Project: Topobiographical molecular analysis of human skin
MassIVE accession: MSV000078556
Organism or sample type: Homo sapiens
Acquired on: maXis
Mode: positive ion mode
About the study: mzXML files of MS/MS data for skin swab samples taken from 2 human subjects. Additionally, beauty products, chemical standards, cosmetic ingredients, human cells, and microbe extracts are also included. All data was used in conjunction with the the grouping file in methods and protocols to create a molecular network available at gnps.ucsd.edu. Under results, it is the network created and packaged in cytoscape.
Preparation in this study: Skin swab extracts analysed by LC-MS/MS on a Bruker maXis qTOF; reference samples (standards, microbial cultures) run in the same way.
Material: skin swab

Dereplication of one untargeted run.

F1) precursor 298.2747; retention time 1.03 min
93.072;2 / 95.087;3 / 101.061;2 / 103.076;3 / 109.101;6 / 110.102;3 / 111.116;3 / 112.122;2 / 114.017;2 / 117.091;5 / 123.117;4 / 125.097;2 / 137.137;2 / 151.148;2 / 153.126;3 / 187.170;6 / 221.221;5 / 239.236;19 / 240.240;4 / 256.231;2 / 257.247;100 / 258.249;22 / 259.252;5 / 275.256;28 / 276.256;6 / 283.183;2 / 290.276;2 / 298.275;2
The ion is C18H36NO2+.
Peak formulas, by exact mass: 298.275 C18H36NO2+ precursor; 257.247 C16H33O2+ (loss of C2H3N); 239.236 C16H31O+ (loss of C2H5NO); 187.170 C11H23O2+ (loss of C7H13N); 123.117 C9H15+ (loss of C9H21NO2); 117.091 C6H13O2+ (loss of C12H23N); 109.101 C8H13+ (loss of C10H23NO2)

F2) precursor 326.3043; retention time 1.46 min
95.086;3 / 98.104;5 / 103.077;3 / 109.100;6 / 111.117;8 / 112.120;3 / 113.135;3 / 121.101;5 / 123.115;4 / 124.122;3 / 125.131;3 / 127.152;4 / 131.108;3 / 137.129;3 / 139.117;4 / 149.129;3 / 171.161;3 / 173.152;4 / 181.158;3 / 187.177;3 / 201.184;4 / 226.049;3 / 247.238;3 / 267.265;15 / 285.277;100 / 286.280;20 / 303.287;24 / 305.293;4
The ion is C20H40NO2+.
Peak formulas, by exact mass: 285.277 C18H37O2+ (loss of C2H3N); 267.265 C18H35O+ (loss of C2H5NO); 201.184 C12H25O2+ (loss of C8H15N); 123.115 C9H15+; 121.101 C9H13+; 111.117 C8H15+; 109.100 C8H13+

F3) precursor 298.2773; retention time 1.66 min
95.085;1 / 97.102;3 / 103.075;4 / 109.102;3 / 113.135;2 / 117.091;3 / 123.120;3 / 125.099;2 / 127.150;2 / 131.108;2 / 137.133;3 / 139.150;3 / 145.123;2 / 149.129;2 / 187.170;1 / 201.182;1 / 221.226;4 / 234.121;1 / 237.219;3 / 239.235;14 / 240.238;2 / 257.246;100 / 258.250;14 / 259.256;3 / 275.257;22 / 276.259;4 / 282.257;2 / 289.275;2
The ion is C18H36NO2+.
Peak formulas, by exact mass: 257.246 C16H33O2+ (loss of C2H3N); 239.235 C16H31O+ (loss of C2H5NO); 103.075 C5H11O2+ (loss of C13H25N)

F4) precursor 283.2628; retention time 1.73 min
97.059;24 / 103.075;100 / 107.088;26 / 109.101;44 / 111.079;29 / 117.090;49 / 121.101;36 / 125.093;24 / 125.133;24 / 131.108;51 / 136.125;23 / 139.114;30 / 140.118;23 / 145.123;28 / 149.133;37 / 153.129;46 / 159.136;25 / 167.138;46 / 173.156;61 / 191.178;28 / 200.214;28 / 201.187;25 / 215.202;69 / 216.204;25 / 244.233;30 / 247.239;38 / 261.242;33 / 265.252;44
The ion is C18H35O2+.
Peak formulas, by exact mass: 265.252 C18H33O+ (loss of H2O); 247.239 C18H31+ (loss of 2 H2O); 215.202 C13H27O2+ (loss of C5H8); 159.136 C9H19O2+ (loss of C9H16); 149.133 C11H17+ (loss of C7H18O2); 145.123 C8H17O2+ (loss of C10H18); 131.108 C7H15O2+ (loss of C11H20); 125.133 C9H17+ (loss of C9H18O2); 121.101 C9H13+ (loss of C9H22O2); 117.090 C6H13O2+ (loss of C12H22); 111.079 C7H11O+ (loss of C11H24O); 109.101 C8H13+ (loss of C10H22O2); 103.075 C5H11O2+ (loss of C13H24)

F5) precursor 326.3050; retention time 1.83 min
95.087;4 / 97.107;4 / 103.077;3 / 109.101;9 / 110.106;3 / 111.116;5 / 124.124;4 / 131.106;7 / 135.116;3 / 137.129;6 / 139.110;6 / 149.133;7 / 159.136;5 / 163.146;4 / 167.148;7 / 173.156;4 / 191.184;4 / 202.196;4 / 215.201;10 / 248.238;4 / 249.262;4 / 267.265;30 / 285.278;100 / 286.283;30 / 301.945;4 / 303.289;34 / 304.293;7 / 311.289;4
The ion is C20H40NO2+.
Peak formulas, by exact mass: 285.278 C18H37O2+ (loss of C2H3N); 267.265 C18H35O+ (loss of C2H5NO); 215.201 C13H27O2+ (loss of C7H13N); 159.136 C9H19O2+ (loss of C11H21N); 149.133 C11H17+ (loss of C9H23NO2); 139.110 C9H15O+ (loss of C11H25NO); 131.106 C7H15O2+ (loss of C13H25N); 111.116 C8H15+; 109.101 C8H13+

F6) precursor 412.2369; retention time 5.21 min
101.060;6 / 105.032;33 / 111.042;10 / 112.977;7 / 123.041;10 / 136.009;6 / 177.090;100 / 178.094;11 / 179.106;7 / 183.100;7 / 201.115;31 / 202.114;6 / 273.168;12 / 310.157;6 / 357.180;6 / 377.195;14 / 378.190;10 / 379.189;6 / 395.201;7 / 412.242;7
The ion is C21H34NO7+.
Peak formulas, by exact mass: 395.201 C21H31O7+ (loss of NH3); 378.190 C20H28NO6+ (loss of CH6O); 377.195 C21H29O6+ (loss of H2O + NH3); 273.168 C14H25O5+ (loss of C7H9NO2); 183.100 C10H15O3+; 179.106 C11H15O2+; 177.090 C11H13O2+; 111.042 C6H7O2+; 105.032 C7H5O+; 101.060 C5H9O2+

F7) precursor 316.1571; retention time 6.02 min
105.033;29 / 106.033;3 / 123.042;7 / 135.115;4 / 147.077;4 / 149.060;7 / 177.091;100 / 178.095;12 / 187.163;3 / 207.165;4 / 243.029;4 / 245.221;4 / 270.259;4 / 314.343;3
Likely formula C18H18O4 ([M+NH4]+, ion C18H22NO4+). Class: Benzene and substituted derivatives.
Peak formulas, by exact mass: 177.091 C11H13O2+ (loss of C7H9NO2); 149.060 C9H9O2+ (loss of C9H13NO2); 135.115 C10H15+ (loss of C8H7NO4); 123.042 C7H7O2+ (loss of C11H15NO2); 105.033 C7H5O+
Structure candidates for C18H18O4 [M+NH4]+, most likely first: 4-benzoyloxybutyl benzoate, O=C(OCCCCOC(=O)c1ccccc1)c1ccccc1: 18%; 3-benzoyloxybutyl benzoate, CC(CCOC(=O)c1ccccc1)OC(=O)c1ccccc1: 6%; 3-benzoyloxybutan-2-yl benzoate, CC(OC(=O)c1ccccc1)C(C)OC(=O)c1ccccc1: 5%; something else: 71%

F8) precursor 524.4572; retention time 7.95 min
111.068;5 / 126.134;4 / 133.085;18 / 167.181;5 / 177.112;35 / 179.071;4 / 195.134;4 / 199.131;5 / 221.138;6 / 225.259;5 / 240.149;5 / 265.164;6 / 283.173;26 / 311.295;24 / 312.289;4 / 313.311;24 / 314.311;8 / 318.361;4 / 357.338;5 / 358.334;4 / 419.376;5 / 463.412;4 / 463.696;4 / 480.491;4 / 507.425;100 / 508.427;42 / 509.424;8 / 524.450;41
Likely formula C28H58O7 ([M+NH4]+, ion C28H62NO7+).
Peak formulas, by exact mass: 524.450 C28H62NO7+ precursor; 507.425 C28H59O7+ (loss of NH3); 283.173 C12H27O7+; 265.164 C12H25O6+; 199.131 C11H19O3+
Structure candidates for C28H58O7 [M+NH4]+, most likely first: CCCCCCCCCCCCCCCCOCCOCCOCCOCCOCCOCCO: 52%; something else: 48%

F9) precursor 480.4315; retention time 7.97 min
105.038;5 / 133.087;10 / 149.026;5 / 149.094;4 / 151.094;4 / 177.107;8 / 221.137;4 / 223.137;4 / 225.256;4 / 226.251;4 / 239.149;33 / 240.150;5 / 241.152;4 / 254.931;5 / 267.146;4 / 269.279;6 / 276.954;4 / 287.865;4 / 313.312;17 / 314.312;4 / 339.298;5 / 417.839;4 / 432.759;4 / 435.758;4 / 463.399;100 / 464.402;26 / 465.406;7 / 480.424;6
Likely formula C26H54O6 ([M+NH4]+, ion C26H58NO6+). Class: Organooxygen compounds.
Peak formulas, by exact mass: 480.424 C26H58NO6+ precursor; 463.399 C26H55O6+ (loss of NH3); 239.149 C10H23O6+; 225.256 C16H33+; 149.094 C10H13O+
Structure candidates for C26H54O6 [M+NH4]+, most likely first: 2-[2-[2-[2-(2-hexadecoxyethoxy)ethoxy]ethoxy]ethoxy]ethanol, CCCCCCCCCCCCCCCCOCCOCCOCCOCCOCCO: 48%; something else: 52%
